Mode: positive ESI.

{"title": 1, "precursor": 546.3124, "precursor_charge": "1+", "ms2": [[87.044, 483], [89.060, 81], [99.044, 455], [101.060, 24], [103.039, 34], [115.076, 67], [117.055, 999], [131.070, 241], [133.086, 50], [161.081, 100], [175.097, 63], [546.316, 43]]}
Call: C23H48NO13+; most likely C23H44O13 as [M+NH4]+. No structure assigned. Class: Carboxylic acids and derivatives. Elutes at 5.9 min.
Candidates for C23H44O13 [M+NH4]+, with the chance of each: COC(=O)CCOCCOCCOCCOCCOCCOCCOCCOCCOCCC(=O)O, p=18% | COC(=O)CCOCCOCCOCCOCCOCCOCCOCCOCCOCC(=O)OC, p=6% | other, p=76%
Assigned peaks: 546.316 = C23H48NO13+ precursor | 175.097 = C8H15O4+ | 161.081 = C7H13O4+ | 133.086 = C6H13O3+ | 131.070 = C6H11O3+ | 117.055 = C5H9O3+ | 115.076 = C6H11O2+ | 99.044 = C5H7O2+ | 89.060 = C4H9O2+ | 87.044 = C4H7O2+

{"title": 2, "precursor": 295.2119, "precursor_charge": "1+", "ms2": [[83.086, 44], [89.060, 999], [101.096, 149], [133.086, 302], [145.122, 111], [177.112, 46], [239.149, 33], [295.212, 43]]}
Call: Ion formula C14H31O6+; adduct and structure open. Class: Organooxygen compounds. Elutes at 5.9 min.
Assigned peaks: 295.212 = C14H31O6+ precursor | 177.112 = C8H17O4+ | 145.122 = C8H17O2+ | 133.086 = C6H13O3+ | 101.096 = C6H13O+ | 89.060 = C4H9O2+ | 83.086 = C6H11+

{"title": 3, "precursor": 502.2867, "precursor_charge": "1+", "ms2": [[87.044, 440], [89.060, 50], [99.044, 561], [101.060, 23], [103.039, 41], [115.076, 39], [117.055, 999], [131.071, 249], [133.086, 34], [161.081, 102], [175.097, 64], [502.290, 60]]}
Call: C21H44NO12+; most likely C21H40O12 as [M+NH4]+. No structure assigned. Elutes at 5.8 min.
Candidates for C21H40O12 [M+NH4]+, with the chance of each: COC(=O)CCOCCOCCOCCOCCOCCOCCOCCOCCC(=O)O, p=28% | COC(=O)CCOCCOCCOCCOCCOCCOCCOCCOCC(=O)OC, p=14% | CC(=O)OCCOCCOCCOCCOCCOCCOCCOCCOCCC(=O)O, p=6% | other, p=52%
Assigned peaks: 502.290 = C21H44NO12+ precursor | 175.097 = C8H15O4+ | 161.081 = C7H13O4+ | 131.071 = C6H11O3+ | 117.055 = C5H9O3+ | 103.039 = C4H7O3+ | 99.044 = C5H7O2+ | 89.060 = C4H9O2+ | 87.044 = C4H7O2+

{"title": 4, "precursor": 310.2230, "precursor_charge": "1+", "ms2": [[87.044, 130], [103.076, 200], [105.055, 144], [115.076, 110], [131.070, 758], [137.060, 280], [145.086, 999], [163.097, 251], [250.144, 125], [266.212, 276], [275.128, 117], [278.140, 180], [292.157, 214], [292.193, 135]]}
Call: C14H32NO6+; most likely C14H28O6 as [M+NH4]+. No structure assigned. Elutes at 5.9 min.
Assigned peaks: 163.097 = C7H15O4+ | 145.086 = C7H13O3+ | 137.060 = C8H9O2+ | 131.070 = C6H11O3+ | 115.076 = C6H11O2+ | 105.055 = C4H9O3+ | 103.076 = C5H11O2+ | 87.044 = C4H7O2+

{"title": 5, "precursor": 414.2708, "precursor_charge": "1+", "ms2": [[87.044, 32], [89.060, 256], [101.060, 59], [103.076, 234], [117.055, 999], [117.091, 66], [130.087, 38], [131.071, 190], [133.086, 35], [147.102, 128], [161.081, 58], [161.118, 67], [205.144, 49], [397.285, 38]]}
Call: C18H40NO9+; most likely C18H36O9 as [M+NH4]+. No structure assigned. Elutes at 5.7 min.
Candidates for C18H36O9 [M+NH4]+, with the chance of each: COC(=O)COCCOCCOCCOCCOCCOCCOC(C)C, p=19% | CCOCCOCCOCCOCCOCCOCCOCCC(=O)OC, p=8% | other, p=73%
Assigned peaks: 205.144 = C10H21O4+ | 161.118 = C8H17O3+ | 161.081 = C7H13O4+ | 147.102 = C7H15O3+ | 131.071 = C6H11O3+ | 117.091 = C6H13O2+ | 117.055 = C5H9O3+ | 103.076 = C5H11O2+ | 101.060 = C5H9O2+ | 89.060 = C4H9O2+

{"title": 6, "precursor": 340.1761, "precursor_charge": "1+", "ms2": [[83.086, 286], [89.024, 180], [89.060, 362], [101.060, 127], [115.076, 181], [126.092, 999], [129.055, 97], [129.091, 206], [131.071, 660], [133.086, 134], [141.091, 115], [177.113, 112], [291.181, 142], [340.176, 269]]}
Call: Ion formula C17H26NO6+; adduct and structure open. Elutes at 5.7 min.
Assigned peaks: 340.176 = C17H26NO6+ precursor | 177.113 = C8H17O4+ | 141.091 = C8H13O2+ | 133.086 = C6H13O3+ | 131.071 = C6H11O3+ | 129.091 = C7H13O2+ | 129.055 = C6H9O3+ | 126.092 = C7H12NO+ | 115.076 = C6H11O2+ | 101.060 = C5H9O2+ | 89.060 = C4H9O2+ | 89.024 = C3H5O3+ | 83.086 = C6H11+

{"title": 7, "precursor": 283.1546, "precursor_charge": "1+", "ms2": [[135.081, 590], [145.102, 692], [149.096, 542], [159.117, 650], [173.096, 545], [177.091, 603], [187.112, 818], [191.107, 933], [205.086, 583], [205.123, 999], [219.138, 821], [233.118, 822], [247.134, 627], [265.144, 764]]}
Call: Ion formula C15H23O5+; adduct and structure open. Elutes at 5.7 min.
Assigned peaks: 265.144 = C15H21O4+ | 247.134 = C15H19O3+ | 233.118 = C14H17O3+ | 219.138 = C14H19O2+ | 205.123 = C13H17O2+ | 205.086 = C12H13O3+ | 191.107 = C12H15O2+ | 187.112 = C13H15O+ | 177.091 = C11H13O2+ | 173.096 = C12H13O+ | 159.117 = C12H15+ | 149.096 = C10H13O+ | 145.102 = C11H13+ | 135.081 = C9H11O+

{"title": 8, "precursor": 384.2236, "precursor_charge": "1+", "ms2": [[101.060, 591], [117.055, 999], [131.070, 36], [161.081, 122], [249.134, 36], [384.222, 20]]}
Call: C16H34NO9+; most likely C16H30O9 as [M+NH4]+. No structure assigned. Elutes at 5.7 min.
Candidates for C16H30O9 [M+NH4]+, with the chance of each: CCOC(=O)CCOCCOCCOCCOCCOCC(=O)OC, p=10% | COC(=O)COCCOCCOCCOCCOCCOCC(C)=O (in silico), p=5% | other, p=85%
Assigned peaks: 384.222 = C16H34NO9+ precursor | 161.081 = C7H13O4+ | 117.055 = C5H9O3+ | 101.060 = C5H9O2+

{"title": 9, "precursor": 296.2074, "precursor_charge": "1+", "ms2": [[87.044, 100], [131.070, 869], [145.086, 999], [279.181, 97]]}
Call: C13H30NO6+; most likely C13H26O6 as [M+NH4]+. No structure assigned. Elutes at 5.8 min.
Assigned peaks: 279.181 = C13H27O6+ | 145.086 = C7H13O3+ | 131.070 = C6H11O3+ | 87.044 = C4H7O2+

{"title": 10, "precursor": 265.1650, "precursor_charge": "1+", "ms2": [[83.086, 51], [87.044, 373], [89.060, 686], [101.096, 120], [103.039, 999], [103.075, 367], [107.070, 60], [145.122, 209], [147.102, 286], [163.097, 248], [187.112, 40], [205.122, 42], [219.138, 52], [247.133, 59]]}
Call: C12H25O6+; most likely C12H24O6 as [M+H]+. No structure assigned. Class: Carboxylic acids and derivatives. Elutes at 5.8 min.
Candidates for C12H24O6 [M+H]+, with the chance of each: 2-[2-[2-(2-butoxyethoxy)ethoxy]ethoxy]acetic acid, CCCCOCCOCCOCCOCC(=O)O, p=18% | other, p=82%
Assigned peaks: 163.097 = C7H15O4+ | 147.102 = C7H15O3+ | 145.122 = C8H17O2+ | 107.070 = C4H11O3+ | 103.075 = C5H11O2+ | 103.039 = C4H7O3+ | 101.096 = C6H13O+ | 89.060 = C4H9O2+ | 87.044 = C4H7O2+ | 83.086 = C6H11+

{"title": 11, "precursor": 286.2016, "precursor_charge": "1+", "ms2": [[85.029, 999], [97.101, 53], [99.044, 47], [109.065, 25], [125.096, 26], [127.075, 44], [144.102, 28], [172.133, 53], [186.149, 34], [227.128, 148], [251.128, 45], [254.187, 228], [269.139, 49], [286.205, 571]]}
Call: acylcarnitine; CAR 8:1; C15H27NO4; [M+H]+. Double-bond position and branching are not determined. Elutes at 5.9 min.
Assigned peaks: 286.205 = C15H28NO4+ precursor | 227.128 = C12H19O4+ | 172.133 = C9H18NO2+ | 127.075 = C7H11O2+ | 99.044 = C5H7O2+ | 97.101 = C7H13+ | 85.029 = C4H5O2+

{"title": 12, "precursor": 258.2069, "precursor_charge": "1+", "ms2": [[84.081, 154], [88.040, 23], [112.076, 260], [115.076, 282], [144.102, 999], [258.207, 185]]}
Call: Ion formula probably C14H28NO3+. Elutes at 5.7 min.
Assigned peaks: 258.207 = C14H28NO3+ precursor | 144.102 = C7H14NO2+ | 115.076 = C6H11O2+ | 112.076 = C6H10NO+ | 84.081 = C5H10N+

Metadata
Source given for the study: environmental samples
Instrument: Q Exactive
Material: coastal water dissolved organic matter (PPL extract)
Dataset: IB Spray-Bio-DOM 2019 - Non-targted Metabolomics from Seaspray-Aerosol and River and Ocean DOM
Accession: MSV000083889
